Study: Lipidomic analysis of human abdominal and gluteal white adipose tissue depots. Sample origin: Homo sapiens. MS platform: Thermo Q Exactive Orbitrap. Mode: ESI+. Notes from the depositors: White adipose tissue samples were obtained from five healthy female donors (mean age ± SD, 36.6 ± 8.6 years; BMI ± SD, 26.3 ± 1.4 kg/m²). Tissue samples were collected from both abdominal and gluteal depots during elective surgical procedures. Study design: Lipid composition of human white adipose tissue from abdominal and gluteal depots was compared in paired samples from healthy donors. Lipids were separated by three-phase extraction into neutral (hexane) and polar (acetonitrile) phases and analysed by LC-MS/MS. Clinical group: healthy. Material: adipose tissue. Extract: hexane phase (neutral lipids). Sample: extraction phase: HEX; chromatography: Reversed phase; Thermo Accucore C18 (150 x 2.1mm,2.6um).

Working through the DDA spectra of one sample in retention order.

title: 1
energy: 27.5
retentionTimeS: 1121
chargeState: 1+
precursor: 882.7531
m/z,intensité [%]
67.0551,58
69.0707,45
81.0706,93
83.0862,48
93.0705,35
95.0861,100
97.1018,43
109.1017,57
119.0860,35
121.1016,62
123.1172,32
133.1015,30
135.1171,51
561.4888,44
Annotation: Lipid: TG 53:6 (C56H96O6, [M+NH4]+).
Assigned peaks: 561.4888 = C36H65O4+; 133.1015 = C10H13+; 119.0860 = C9H11+; 109.1017 = C8H13+; 97.1018 = C7H13+; 95.0861 = C7H11+; 93.0705 = C7H9+; 83.0862 = C6H11+; 81.0706 = C6H9+; 69.0707 = C5H9+; 67.0551 = C5H7+

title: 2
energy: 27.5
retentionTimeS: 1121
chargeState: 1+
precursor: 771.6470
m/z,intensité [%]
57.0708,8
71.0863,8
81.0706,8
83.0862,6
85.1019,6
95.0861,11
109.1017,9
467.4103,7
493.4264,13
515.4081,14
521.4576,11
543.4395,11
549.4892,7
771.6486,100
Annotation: Likely formula C47H88O6 ([M+Na]+, ion C47H88NaO6+). Likely class: Glycerolipids. Estimated probability 0.93.
Assigned peaks: 771.6486 = C47H88NaO6+ precursor; 543.4395 = C33H60NaO4+; 515.4081 = C31H56NaO4+; 109.1017 = C8H13+; 95.0861 = C7H11+; 85.1019 = C6H13+; 83.0862 = C6H11+; 81.0706 = C6H9+; 71.0863 = C5H11+; 57.0708 = C4H9+

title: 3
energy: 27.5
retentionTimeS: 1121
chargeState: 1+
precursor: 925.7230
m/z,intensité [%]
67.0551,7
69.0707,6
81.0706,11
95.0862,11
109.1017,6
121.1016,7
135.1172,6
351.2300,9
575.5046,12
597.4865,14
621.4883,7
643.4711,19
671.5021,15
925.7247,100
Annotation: Ion formula probably C59H98NaO6+.
Assigned peaks: 925.7247 = C59H98NaO6+ precursor; 671.5021 = C43H68NaO4+; 643.4711 = C41H64NaO4+; 621.4883 = C39H66NaO4+; 597.4865 = C37H66NaO4+; 351.2300 = C22H32NaO2+; 109.1017 = C8H13+; 95.0862 = C7H11+; 81.0706 = C6H9+; 69.0707 = C5H9+; 67.0551 = C5H7+
